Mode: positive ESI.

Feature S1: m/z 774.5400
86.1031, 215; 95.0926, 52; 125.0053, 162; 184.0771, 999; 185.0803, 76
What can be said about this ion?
Composition C43H78NNaO7P+; not identified further. Class: Glycerophospholipids. Another ion of the same compound would help confirm this. Retention time: 7.4 min.
Annotated peaks: 184.0771: C12H10NO+

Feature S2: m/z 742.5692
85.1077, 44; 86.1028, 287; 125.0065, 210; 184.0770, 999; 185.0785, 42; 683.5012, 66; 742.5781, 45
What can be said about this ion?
Composition C40H82NNaO7P+; not identified further. Class: Glycerophospholipids. Another ion of the same compound would help confirm this. Retention time: 8.5 min.
Annotated peaks: 742.5781: C40H82NNaO7P+ (precursor); 683.5012: C37H73NaO7P+ (loss of C3H9N); 184.0770: C12H10NO+

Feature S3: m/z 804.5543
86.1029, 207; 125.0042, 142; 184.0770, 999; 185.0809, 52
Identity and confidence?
Lipid PC 38:7 (C46H78NO8P, [M+H]+); chains and positions are not fixed. Retention time: 5.1 min.
Annotated peaks: 184.0770: C12H10NO+

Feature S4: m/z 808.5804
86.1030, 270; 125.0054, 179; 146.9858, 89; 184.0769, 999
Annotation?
Lipid PC 38:5 (C46H82NO8P, [M+H]+); chains and positions are not fixed. Retention time: 6.9 min.
Annotated peaks: 184.0769: C12H10NO+; 146.9858: C4H4O4P+

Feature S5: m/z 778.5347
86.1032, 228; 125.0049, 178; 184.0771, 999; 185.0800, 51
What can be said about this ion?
Composition C42H78NNaO8P+; not identified further. Another ion of the same compound would help confirm this. Retention time: 5.3 min.
Annotated peaks: 184.0771: C12H10NO+

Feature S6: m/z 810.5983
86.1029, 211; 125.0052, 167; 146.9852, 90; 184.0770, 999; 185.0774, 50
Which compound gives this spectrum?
Likely formula C46H84NO8P ([M+H]+, ion C46H85NO8P+). Class: Glycerophospholipids. Retention time: 7.4 min.
Annotated peaks: 184.0770: C12H10NO+; 146.9852: C4H4O4P+

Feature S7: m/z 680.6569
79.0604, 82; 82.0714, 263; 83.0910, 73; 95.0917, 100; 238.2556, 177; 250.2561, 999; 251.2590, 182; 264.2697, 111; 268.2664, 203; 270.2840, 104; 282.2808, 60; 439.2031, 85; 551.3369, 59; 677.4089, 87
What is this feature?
Likely formula C43H85NO4 ([M+H]+, ion C43H86NO4+). Class: Sphingolipids. Retention time: 7.5 min.
Annotated peaks: 282.2808: C18H36NO+; 268.2664: C17H34NO+; 264.2697: C18H34N+; 250.2561: C17H32N+; 238.2556: C16H32N+

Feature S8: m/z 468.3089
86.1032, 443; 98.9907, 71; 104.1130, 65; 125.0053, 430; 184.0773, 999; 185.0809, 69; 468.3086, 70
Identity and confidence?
Composition C22H47NO7P+; not identified further. Class: Glycerophospholipids. Retention time: 2.7 min.
Annotated peaks: 468.3086: C22H47NO7P+ (precursor); 184.0773: C12H10NO+

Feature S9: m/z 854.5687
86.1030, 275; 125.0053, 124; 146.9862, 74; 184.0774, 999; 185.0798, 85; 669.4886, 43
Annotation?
Likely formula C50H80NO8P ([M+H]+, ion C50H81NO8P+). Class: Glycerophospholipids. Retention time: 5.2 min.
Annotated peaks: 184.0774: C12H10NO+; 146.9862: C4H4O4P+

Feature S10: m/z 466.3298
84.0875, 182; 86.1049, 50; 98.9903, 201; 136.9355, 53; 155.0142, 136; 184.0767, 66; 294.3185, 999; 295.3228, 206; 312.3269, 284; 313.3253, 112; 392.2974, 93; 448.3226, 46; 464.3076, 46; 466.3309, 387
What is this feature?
Likely formula C23H48NO6P ([M+H]+, ion C23H49NO6P+). Retention time: 3.3 min.
Possible structures for C23H48NO6P [M+H]+ (probability): CCCCCCCCC=CCCCCCCCCNCCOP(=O)(O)OCC(O)CO (in silico), p=0.09; something else, p=0.91
Annotated peaks: 466.3309: C23H49NO6P+ (precursor); 448.3226: C23H47NO5P+ (loss of H2O); 392.2974: C20H43NO4P+ (loss of C3H6O2); 312.3269: C20H42NO+ (loss of C3H7O5P); 294.3185: C20H40N+ (loss of C3H9O6P)

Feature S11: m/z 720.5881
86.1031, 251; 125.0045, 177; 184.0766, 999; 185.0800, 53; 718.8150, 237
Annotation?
Likely formula C40H82NO7P ([M+H]+, ion C40H83NO7P+). Class: Glycerophospholipids. Retention time: 8.6 min.
Annotated peaks: 184.0766: C12H10NO+

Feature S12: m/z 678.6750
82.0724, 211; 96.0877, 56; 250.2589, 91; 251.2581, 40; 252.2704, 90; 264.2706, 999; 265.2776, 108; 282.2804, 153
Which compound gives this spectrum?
Fragments are those of a ceramide. Mass fits Cer 18:1;O2/26:0, C44H87NO3, as [M+H]+. Retention time: 8.3 min.
Annotated peaks: 282.2804: C18H36NO+; 264.2706: C18H34N+; 252.2704: C17H34N+

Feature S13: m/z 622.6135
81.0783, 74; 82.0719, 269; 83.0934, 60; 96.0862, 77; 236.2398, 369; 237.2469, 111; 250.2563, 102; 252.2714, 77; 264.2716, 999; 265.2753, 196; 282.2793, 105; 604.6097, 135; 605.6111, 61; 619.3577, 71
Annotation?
[M+H]+ of Cer 40:1;O2, C40H79NO3 (rule-based lipid annotation). Retention time: 7.1 min.
Annotated peaks: 604.6097: C40H78NO2+ (loss of H2O); 282.2793: C18H36NO+; 264.2716: C18H34N+; 252.2714: C17H34N+; 250.2563: C17H32N+; 236.2398: C16H30N+

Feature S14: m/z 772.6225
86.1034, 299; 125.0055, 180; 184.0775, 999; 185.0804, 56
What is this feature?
Likely formula C44H86NO7P ([M+H]+, ion C44H87NO7P+). Class: Glycerophospholipids. Retention time: 8.8 min.
Annotated peaks: 184.0775: C12H10NO+

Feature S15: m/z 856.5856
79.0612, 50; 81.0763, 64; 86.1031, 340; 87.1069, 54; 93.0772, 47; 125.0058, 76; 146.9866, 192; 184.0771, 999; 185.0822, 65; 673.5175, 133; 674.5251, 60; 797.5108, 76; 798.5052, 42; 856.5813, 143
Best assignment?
Likely formula C50H82NO8P ([M+H]+, ion C50H83NO8P+). Class: Glycerophospholipids. Retention time: 6.0 min.
Annotated peaks: 856.5813: C50H83NO8P+ (precursor); 798.5052: C46H73NO8P+ (loss of C4H10); 797.5108: C47H74O8P+ (loss of C3H9N); 674.5251: C41H73NO4P+ (loss of C9H10O4); 184.0771: C12H10NO+

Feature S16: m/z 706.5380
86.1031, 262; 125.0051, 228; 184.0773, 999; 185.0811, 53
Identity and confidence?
Likely formula C38H76NO8P ([M+H]+, ion C38H77NO8P+). Class: Glycerophospholipids. Retention time: 5.8 min.
Annotated peaks: 184.0773: C12H10NO+

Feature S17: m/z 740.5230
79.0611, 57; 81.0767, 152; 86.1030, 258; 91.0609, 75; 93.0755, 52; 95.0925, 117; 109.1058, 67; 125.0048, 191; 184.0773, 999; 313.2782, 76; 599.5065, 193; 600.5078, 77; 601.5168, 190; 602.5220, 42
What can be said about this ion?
Composition C41H75NO8P+; not identified further. Class: Glycerophospholipids. Retention time: 5.6 min.
Annotated peaks: 599.5065: C39H67O4+ (loss of C2H8NO4P); 184.0773: C12H10NO+

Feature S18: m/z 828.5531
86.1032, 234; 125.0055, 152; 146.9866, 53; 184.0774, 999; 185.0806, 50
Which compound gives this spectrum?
Likely formula C48H78NO8P ([M+H]+, ion C48H79NO8P+). Class: Glycerophospholipids. Retention time: 5.4 min.
Annotated peaks: 184.0774: C12H10NO+

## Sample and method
Species: Mus musculus
MS platform: impact
Preparation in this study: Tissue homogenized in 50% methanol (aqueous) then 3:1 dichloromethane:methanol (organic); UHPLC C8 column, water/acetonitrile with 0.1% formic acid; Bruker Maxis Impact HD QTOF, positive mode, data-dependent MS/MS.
Extract: organic (dichloromethane:methanol 3:1)
Time: 8 weeks post-infection
Treatment: Leishmania major infection
Material: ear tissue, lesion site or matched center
Project: Leishmania major ear infection Apr 2017
Tags: cutaneous leishmaniasis, ear
MassIVE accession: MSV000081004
